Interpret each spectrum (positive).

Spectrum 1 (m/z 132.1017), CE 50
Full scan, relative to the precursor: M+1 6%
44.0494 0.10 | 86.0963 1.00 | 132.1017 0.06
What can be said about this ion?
Ion formula C6H14NO2+; adduct and structure open. Confidence 1.00. Retention time: 5.2 min.
Peaks:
44.0494: C2H6N+ (C4H8O2 lost)
86.0963: C5H12N+ (CH2O2 lost)
132.1017: C6H14NO2+ (precursor)

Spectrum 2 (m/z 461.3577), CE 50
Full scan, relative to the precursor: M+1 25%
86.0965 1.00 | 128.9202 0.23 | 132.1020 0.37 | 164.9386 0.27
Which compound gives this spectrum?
Ion formula C24H49N2O6+; adduct and structure open. Class: Carboxylic acids and derivatives. Confidence 0.93. Retention time: 5.2 min.
Peaks:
86.0965: C5H12N+
132.1020: C6H14NO2+

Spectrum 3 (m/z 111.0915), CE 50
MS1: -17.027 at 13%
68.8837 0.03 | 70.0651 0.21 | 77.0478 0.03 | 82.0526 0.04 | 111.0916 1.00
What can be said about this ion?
Ion formula C6H11N2+; adduct and structure open. Confidence 0.99. Retention time: 5.2 min.
Peaks:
70.0651: C4H8N+ (C2H3N lost)
111.0916: C6H11N2+ (precursor)

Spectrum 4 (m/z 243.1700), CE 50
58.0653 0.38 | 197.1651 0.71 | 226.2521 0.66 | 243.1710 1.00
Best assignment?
Ion formula C12H23N2O3+; adduct and structure open. Class: Carboxylic acids and derivatives. Confidence 0.92. Retention time: 5.2 min.
Peaks:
58.0653: C3H8N+ (C9H15NO3 lost)
197.1651: C11H21N2O+ (CH2O2 lost)
243.1710: C12H23N2O3+ (precursor)

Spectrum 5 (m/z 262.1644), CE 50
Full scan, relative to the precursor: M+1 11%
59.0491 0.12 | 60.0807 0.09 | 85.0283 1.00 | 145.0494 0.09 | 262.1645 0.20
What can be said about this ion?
Fragments are those of a acylcarnitine. Mass fits CAR 5:0;O, C12H23NO5, as [M+H]+. Retention time: 5.2 min.
Peaks:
59.0491: C3H7O+
60.0807: C3H10N+
85.0283: C4H5O2+ (C8H19NO3 lost)
145.0494: C6H9O4+ (C6H15NO lost)
262.1645: C12H24NO5+ (precursor)

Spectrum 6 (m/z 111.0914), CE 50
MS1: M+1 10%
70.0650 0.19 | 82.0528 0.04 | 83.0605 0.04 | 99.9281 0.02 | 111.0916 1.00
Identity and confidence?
Ion formula C6H11N2+; adduct and structure open. Confidence 1.00. Retention time: 5.3 min.
Peaks:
70.0650: C4H8N+ (C2H3N lost)
83.0605: C4H7N2+ (C2H4 lost)
111.0916: C6H11N2+ (precursor)

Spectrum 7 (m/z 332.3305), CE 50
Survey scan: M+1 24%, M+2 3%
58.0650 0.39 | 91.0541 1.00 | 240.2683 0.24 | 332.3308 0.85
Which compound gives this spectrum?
[M]+ of C23H42N: Benzyl-dimethyl-tetradecylammonium, CCCCCCCCCCCCCC[N+](C)(C)Cc1ccccc1, or an isomer much like it. Confidence 0.97. Retention time: 5.2 min.
Peaks:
58.0650: C3H8N+
91.0541: C7H7+
240.2683: C16H34N+ (C7H8 lost)
332.3308: C23H42N+ (precursor)
Chance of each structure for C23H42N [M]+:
Benzyl-dimethyl-tetradecylammonium, CCCCCCCCCCCCCC[N+](C)(C)Cc1ccccc1: 0.97
other: 0.03

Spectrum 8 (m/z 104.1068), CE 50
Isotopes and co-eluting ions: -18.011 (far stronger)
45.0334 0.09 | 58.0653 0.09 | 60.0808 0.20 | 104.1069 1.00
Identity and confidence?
[M]+ of C5H14NO: Choline, C[N+](C)(C)CCO. Confidence 0.95. Retention time: 5.2 min.
Peaks:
45.0334: C2H5O+ (C3H9N lost)
58.0653: C3H8N+ dimethyliminium
60.0808: C3H10N+ protonated trimethylamine
104.1069: C5H14NO+ (precursor)
Chance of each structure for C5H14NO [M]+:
Choline, C[N+](C)(C)CCO: 0.95
other: 0.05

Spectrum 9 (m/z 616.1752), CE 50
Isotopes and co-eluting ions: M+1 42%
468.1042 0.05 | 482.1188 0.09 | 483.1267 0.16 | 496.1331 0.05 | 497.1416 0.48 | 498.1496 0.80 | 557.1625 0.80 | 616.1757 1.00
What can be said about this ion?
No confident match or formula. Retention time: 5.2 min.

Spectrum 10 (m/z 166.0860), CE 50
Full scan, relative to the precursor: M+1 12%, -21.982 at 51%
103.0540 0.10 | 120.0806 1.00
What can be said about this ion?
[M+H]+ of C9H11NO2: Phenylalanine, NC(Cc1ccccc1)C(=O)O. Confidence 0.95. Retention time: 5.2 min.
Peaks:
103.0540: C8H7+ (CH5NO2 lost)
120.0806: C8H10N+ phenylalanine immonium
Chance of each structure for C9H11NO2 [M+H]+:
Phenylalanine, NC(Cc1ccccc1)C(=O)O: 0.95
other: 0.05

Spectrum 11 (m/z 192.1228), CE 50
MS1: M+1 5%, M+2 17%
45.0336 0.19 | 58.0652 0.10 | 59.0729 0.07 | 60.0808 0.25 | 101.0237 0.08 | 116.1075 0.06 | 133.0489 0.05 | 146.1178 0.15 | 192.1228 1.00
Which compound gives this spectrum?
Ion formula C8H18NO4+; adduct and structure open. Confidence 1.00. Retention time: 5.2 min.
Peaks:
45.0336: C2H5O+ (C6H13NO3 lost)
58.0652: C3H8N+ (C5H10O4 lost)
60.0808: C3H10N+ (C5H8O4 lost)
101.0237: C4H5O3+ (C4H13NO lost)
116.1075: C6H14NO+ (C2H4O3 lost)
133.0489: C5H9O4+ (C3H9N lost)
146.1178: C7H16NO2+ (CH2O2 lost)
192.1228: C8H18NO4+ (precursor)

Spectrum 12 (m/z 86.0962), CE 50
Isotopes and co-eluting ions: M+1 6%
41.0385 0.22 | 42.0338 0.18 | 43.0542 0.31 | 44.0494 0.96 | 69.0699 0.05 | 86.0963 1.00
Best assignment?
Ion formula C5H12N+; adduct and structure open. May be an in-source fragment. Confidence 1.00. Retention time: 5.2 min.
Peaks:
41.0385: C3H5+ (C2H7N lost)
42.0338: C2H4N+ (C3H8 lost)
43.0542: C3H7+ (C2H5N lost)
44.0494: C2H6N+ (C3H6 lost)
69.0699: C5H9+ (NH3 lost)
86.0963: C5H12N+ (precursor)

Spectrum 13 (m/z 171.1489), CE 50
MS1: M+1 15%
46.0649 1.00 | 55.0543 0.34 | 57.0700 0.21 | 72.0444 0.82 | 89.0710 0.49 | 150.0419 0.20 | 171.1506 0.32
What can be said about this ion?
[M+H]+ of C9H18N2O: 3-Cyclohexyl-1,1-dimethylurea, CN(C)C(=O)NC1CCCCC1. Confidence 0.90. Retention time: 5.3 min.
Peaks:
46.0649: C2H8N+ (C7H11NO lost)
55.0543: C4H7+ (C5H12N2O lost)
57.0700: C4H9+ (C5H10N2O lost)
72.0444: C3H6NO+ (C6H13N lost)
89.0710: C3H9N2O+ (C6H10 lost)
171.1506: C9H19N2O+ (precursor)
Chance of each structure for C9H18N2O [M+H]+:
3-Cyclohexyl-1,1-dimethylurea, CN(C)C(=O)NC1CCCCC1: 0.90
other: 0.10

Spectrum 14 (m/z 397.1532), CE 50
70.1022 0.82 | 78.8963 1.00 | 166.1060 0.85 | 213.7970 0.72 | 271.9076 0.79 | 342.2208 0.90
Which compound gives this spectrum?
No annotation. Retention time: 5.2 min.

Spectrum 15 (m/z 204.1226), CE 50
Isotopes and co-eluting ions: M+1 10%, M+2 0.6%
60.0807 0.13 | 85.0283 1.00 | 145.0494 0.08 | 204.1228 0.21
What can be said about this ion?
Ion formula C9H18NO4+; adduct and structure open. Confidence 1.00. Retention time: 5.2 min.
Peaks:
60.0807: C3H10N+ (C6H8O4 lost)
85.0283: C4H5O2+ (C5H13NO2 lost)
145.0494: C6H9O4+ (C3H9N lost)
204.1228: C9H18NO4+ (precursor)

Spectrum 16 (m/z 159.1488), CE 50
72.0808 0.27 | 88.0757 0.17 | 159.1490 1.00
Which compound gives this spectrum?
Likely formula C8H18N2O ([M+H]+, ion C8H19N2O+). Confidence 0.93. Retention time: 5.3 min.
Peaks:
72.0808: C4H10N+ (C4H9NO lost)
88.0757: C4H10NO+ (C4H9N lost)
159.1490: C8H19N2O+ (precursor)

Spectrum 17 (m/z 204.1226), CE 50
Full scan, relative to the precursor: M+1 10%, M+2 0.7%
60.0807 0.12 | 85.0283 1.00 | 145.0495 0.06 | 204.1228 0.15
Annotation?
Level 2: Acetylcarnitine | C9H17NO4 | [M+H]+ | CC(=O)OC(CC(=O)[O-])C[N+](C)(C)C In shorthand, CAR 2:0. Retention time: 5.3 min.
Peaks:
60.0807: C3H10N+ protonated trimethylamine
85.0283: C4H5O2+ acylcarnitine marker
145.0495: C6H9O4+ (C3H9N lost)
204.1228: C9H18NO4+ (precursor)

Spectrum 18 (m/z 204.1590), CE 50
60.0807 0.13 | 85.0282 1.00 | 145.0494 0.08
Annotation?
Ion formula C10H22NO3+; adduct and structure open. Confidence 0.99. Retention time: 5.2 min.
Peaks:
60.0807: C3H10N+ (C7H12O3 lost)
85.0282: C4H5O2+ (C6H17NO lost)

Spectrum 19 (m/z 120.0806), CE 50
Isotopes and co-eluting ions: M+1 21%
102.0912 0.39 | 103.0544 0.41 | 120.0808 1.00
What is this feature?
Ion formula C8H10N+; adduct and structure open. May be an in-source fragment. Confidence 1.00. Retention time: 5.2 min.
Peaks:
103.0544: C8H7+ (NH3 lost)
120.0808: C8H10N+ (precursor)

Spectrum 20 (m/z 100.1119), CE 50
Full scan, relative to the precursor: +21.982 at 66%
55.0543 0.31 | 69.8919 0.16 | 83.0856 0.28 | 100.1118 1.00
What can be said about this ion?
Ion formula C6H14N+; adduct and structure open. Confidence 1.00. Retention time: 5.2 min.
Peaks:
55.0543: C4H7+ (C2H7N lost)
83.0856: C6H11+ (NH3 lost)
100.1118: C6H14N+ (precursor)

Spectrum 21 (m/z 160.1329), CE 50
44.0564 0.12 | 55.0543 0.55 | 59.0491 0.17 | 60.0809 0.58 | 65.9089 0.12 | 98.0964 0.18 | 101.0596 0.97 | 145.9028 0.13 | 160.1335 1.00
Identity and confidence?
Ion formula C8H18NO2+; adduct and structure open. Confidence 1.00. Retention time: 5.2 min.
Peaks:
55.0543: C4H7+ (C4H11NO2 lost)
59.0491: C3H7O+ (C5H11NO lost)
60.0809: C3H10N+ (C5H8O2 lost)
98.0964: C6H12N+ (C2H6O2 lost)
101.0596: C5H9O2+ (C3H9N lost)
160.1335: C8H18NO2+ (precursor)

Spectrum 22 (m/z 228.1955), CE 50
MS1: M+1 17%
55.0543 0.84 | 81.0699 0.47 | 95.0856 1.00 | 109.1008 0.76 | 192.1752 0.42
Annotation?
Ion formula C13H26NO2+; adduct and structure open. Confidence 1.00. Retention time: 5.2 min.
Peaks:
55.0543: C4H7+ (C9H19NO2 lost)
81.0699: C6H9+ (C7H17NO2 lost)
95.0856: C7H11+ (C6H15NO2 lost)
109.1008: C8H13+ (C5H13NO2 lost)
192.1752: C13H22N+ (2 H2O lost)

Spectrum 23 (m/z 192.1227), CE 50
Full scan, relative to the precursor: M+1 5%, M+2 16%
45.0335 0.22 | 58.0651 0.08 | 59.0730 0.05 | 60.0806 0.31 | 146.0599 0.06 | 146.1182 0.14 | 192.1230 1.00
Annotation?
Ion formula C8H18NO4+; adduct and structure open. Confidence 1.00. Retention time: 5.2 min.
Peaks:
45.0335: C2H5O+ (C6H13NO3 lost)
58.0651: C3H8N+ (C5H10O4 lost)
60.0806: C3H10N+ (C5H8O4 lost)
146.1182: C7H16NO2+ (CH2O2 lost)
192.1230: C8H18NO4+ (precursor)

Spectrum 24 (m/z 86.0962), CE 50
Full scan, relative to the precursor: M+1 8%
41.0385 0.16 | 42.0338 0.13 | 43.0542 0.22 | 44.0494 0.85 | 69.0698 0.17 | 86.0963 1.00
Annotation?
Ion formula C5H12N+; adduct and structure open. May be an in-source fragment. Confidence 1.00. Retention time: 5.2 min.
Peaks:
41.0385: C3H5+ (C2H7N lost)
42.0338: C2H4N+ (C3H8 lost)
43.0542: C3H7+ (C2H5N lost)
44.0494: C2H6N+ (C3H6 lost)
69.0698: C5H9+ (NH3 lost)
86.0963: C5H12N+ (precursor)

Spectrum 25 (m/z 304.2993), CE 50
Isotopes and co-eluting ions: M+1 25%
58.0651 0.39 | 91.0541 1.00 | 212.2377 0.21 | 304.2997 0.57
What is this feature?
[M]+ of C21H38N: Benzododecinium, CCCCCCCCCCCC[N+](C)(C)Cc1ccccc1, or an isomer much like it. Class: Benzene and substituted derivatives. Confidence 0.97. Retention time: 5.2 min.
Peaks:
58.0651: C3H8N+
91.0541: C7H7+
212.2377: C14H30N+ (C7H8 lost)
304.2997: C21H38N+ (precursor)
Chance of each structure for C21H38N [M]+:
Benzododecinium, CCCCCCCCCCCC[N+](C)(C)Cc1ccccc1: 0.97
other: 0.03

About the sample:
Source: Homo sapiens (uninfected)
Acquired on: Thermo Orbitrap Exploris 240
Time: 12 h
Material: red blood cells
Health: uninfected
Treatment: vehicle (DMSO)
Sample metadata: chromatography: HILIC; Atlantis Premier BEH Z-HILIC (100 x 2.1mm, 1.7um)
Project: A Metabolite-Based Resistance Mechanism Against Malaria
